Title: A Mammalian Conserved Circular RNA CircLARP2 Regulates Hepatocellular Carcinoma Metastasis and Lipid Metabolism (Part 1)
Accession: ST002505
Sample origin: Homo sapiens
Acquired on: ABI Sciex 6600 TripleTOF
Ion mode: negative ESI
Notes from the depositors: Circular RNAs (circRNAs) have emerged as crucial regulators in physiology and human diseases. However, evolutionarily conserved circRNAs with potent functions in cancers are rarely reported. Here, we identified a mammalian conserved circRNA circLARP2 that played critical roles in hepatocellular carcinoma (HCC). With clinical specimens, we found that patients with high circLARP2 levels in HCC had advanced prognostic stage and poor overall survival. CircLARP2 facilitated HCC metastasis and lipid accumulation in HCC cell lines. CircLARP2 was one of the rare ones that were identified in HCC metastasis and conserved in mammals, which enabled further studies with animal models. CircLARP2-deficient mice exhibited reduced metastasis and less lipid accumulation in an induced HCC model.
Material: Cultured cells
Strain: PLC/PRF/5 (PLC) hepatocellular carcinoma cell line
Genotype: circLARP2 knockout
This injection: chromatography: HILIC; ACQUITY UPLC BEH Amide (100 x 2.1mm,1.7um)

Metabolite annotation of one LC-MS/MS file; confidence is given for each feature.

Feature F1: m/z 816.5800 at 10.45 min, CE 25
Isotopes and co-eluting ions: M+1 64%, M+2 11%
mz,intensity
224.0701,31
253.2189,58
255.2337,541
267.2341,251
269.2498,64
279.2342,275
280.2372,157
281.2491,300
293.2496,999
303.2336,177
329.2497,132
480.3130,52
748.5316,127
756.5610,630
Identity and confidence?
Peaks explained: 293.2496 C19H33O2-, 281.2491 C18H33O2-, 279.2342 C18H31O2-, 255.2337 C16H31O2-. Lipid: PC 35:2 (C43H82NO8P, [M+HCOO]-).

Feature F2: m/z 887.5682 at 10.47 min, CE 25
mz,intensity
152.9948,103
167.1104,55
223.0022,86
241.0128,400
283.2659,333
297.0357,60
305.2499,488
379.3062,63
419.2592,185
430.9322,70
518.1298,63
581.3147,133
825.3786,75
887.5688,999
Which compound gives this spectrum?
Assigned ions: 305.2499 C20H33O2-, 283.2659 C18H35O2-, 241.0128 C6H10O8P-. Level 3: PI 18:0_20:3 | C47H85O13P | [M-H]-. Double-bond positions are not determined.

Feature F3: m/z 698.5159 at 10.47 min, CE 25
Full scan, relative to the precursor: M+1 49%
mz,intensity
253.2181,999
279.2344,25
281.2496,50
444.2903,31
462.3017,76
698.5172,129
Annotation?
Lipid PE O-34:3 (C39H74NO7P, [M-H]-); chains and positions are not fixed. (p = 0.99)

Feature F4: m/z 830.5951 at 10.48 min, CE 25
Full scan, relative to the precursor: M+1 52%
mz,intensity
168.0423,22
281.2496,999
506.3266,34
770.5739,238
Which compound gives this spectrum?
Peaks explained: 770.5739 C43H81NO8P-, 281.2496 C18H33O2-. Level 3: PC 18:1_18:1 | C44H84NO8P | [M+HCOO]-. Double-bond positions are not determined.

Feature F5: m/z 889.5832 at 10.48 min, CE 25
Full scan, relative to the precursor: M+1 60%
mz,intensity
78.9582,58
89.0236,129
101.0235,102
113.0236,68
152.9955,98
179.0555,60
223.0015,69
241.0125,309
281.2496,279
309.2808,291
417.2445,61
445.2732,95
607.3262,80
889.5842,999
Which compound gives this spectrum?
PI 18:1_20:1, C47H87O13P, [M-H]-; phosphatidylinositol by its class-specific fragments.

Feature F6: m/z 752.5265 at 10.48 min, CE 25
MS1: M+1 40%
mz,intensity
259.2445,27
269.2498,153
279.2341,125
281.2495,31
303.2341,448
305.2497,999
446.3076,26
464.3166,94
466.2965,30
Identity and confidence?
Peaks explained: 305.2497 C20H33O2-, 303.2341 C20H31O2-, 269.2498 C17H33O2-. phosphatidylethanolamine; PE 17:0_20:4; C42H76NO8P; [M-H]-. Double-bond positions are not determined.

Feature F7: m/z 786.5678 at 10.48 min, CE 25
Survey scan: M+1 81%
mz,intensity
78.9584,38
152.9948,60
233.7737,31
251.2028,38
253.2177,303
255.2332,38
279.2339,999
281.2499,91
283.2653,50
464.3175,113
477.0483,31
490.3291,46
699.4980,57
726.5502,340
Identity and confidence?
Ion C43H81NO9P-, likely [M+HCOO]- of C42H80NO7P; structure open. (p = 0.95)

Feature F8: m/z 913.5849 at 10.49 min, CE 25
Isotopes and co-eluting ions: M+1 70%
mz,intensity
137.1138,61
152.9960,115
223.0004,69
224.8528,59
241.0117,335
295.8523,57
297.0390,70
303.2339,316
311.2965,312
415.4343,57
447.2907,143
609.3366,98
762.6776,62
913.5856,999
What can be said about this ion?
[M-H]- of PI 20:0_20:4, C49H87O13P (rule-based lipid annotation).

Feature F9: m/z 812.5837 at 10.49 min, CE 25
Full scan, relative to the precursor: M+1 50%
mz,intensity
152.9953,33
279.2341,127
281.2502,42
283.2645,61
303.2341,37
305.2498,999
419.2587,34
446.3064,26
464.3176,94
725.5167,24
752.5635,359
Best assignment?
Assigned ions: 752.5635 C43H79NO7P-, 305.2498 C20H33O2-, 283.2645 C18H35O2-, 281.2502 C18H33O2-, 279.2341 C18H31O2-. Ion C45H83NO9P-, likely [M+HCOO]- of C44H82NO7P; structure open. (p = 0.97)

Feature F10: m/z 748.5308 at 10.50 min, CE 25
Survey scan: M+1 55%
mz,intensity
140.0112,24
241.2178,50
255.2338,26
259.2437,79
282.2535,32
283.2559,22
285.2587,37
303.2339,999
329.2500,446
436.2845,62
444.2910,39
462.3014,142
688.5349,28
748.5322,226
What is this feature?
Fragment formulas: 462.3014 C23H45NO6P-, 329.2500 C22H33O2-, 303.2339 C20H31O2-. Ion C43H75NO7P-, likely [M-H]- of C43H76NO7P; structure open. (p = 1.00)

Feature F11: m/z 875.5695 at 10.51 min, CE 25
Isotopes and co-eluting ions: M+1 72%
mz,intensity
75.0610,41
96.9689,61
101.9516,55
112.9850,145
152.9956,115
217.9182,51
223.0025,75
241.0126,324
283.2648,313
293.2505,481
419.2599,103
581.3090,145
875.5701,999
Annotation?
Main product ions: 419.2599 C28H35O3-, 283.2648 C18H35O2-, 241.0126 C6H10O8P-, 152.9956 C3H6O5P-. phosphatidylinositol; PI 18:0_19:2; C46H85O13P; [M-H]-.

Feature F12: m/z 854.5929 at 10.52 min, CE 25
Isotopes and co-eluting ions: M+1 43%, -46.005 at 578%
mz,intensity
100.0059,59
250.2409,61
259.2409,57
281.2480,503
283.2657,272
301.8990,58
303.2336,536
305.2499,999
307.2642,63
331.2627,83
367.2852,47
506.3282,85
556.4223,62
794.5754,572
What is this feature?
Lipid: PC 38:4 (C46H84NO8P, [M+HCOO]-).

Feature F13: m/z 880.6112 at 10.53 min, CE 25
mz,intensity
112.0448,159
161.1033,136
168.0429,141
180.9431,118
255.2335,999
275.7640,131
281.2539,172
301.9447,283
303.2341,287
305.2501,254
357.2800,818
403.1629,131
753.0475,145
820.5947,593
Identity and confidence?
Fragment formulas: 357.2800 C24H37O2-, 305.2501 C20H33O2-, 303.2341 C20H31O2-, 255.2335 C16H31O2-. Ion C49H87NO10P-, likely [M+HCOO]- of C48H86NO8P; structure open. (p = 0.93)

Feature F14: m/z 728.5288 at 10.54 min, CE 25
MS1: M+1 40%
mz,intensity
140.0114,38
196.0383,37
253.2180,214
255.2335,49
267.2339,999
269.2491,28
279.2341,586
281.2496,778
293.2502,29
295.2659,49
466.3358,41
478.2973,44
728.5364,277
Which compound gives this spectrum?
Head-group and chain ions give phosphatidylethanolamine: PE 17:1_18:1, C40H76NO8P, [M-H]-. Double-bond positions are not determined.

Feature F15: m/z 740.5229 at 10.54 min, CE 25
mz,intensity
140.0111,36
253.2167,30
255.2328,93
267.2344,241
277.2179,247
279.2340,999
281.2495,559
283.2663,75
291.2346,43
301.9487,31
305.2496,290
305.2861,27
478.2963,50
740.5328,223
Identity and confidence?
Ion C41H75NO8P-, likely [M-H]- of C41H76NO8P; structure open. (p = 0.97)

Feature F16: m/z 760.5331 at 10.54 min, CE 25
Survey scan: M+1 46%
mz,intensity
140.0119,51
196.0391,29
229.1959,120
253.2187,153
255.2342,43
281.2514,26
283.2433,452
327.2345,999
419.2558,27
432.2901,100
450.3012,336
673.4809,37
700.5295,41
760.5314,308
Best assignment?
Main product ions: 450.3012 C22H45NO6P-, 327.2345 C22H31O2-, 283.2433 C21H31-, 253.2187 C16H29O2-. Ion C44H75NO7P-, likely [M-H]- of C44H76NO7P; structure open. (p = 0.97)

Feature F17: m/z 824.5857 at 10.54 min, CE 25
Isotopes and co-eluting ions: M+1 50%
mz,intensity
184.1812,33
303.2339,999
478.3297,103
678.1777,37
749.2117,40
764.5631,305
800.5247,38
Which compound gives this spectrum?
Peaks explained: 764.5631 C44H79NO7P-, 303.2339 C20H31O2-. Ion C46H83NO9P-, likely [M+HCOO]- of C45H82NO7P; structure open. Class: Glycerophospholipids. (p = 0.95)

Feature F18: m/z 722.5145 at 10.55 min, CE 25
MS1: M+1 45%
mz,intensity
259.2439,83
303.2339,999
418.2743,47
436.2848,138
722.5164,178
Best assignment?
Fragments: 436.2848 C21H43NO6P-, 418.2743 C21H41NO5P-, 303.2339 C20H31O2-, 259.2439 C19H31-. Composition C41H73NO7P-; not identified further. Class: Glycerophospholipids. (p = 1.00)

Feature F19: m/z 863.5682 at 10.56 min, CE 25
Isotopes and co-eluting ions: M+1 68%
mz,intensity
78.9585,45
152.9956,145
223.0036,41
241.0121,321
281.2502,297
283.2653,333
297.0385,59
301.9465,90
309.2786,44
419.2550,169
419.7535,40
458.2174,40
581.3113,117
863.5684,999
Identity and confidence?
[M-H]- of PI 18:0_18:1, C45H85O13P (rule-based lipid annotation). Double-bond positions are not determined.

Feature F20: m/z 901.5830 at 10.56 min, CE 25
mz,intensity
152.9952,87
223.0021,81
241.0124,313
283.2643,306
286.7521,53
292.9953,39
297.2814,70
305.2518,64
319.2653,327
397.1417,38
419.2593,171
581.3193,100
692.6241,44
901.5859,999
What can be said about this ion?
Assigned ions: 319.2653 C21H35O2-, 241.0124 C6H10O8P-. Lipid: PI 18:0_21:3 (C48H87O13P, [M-H]-).
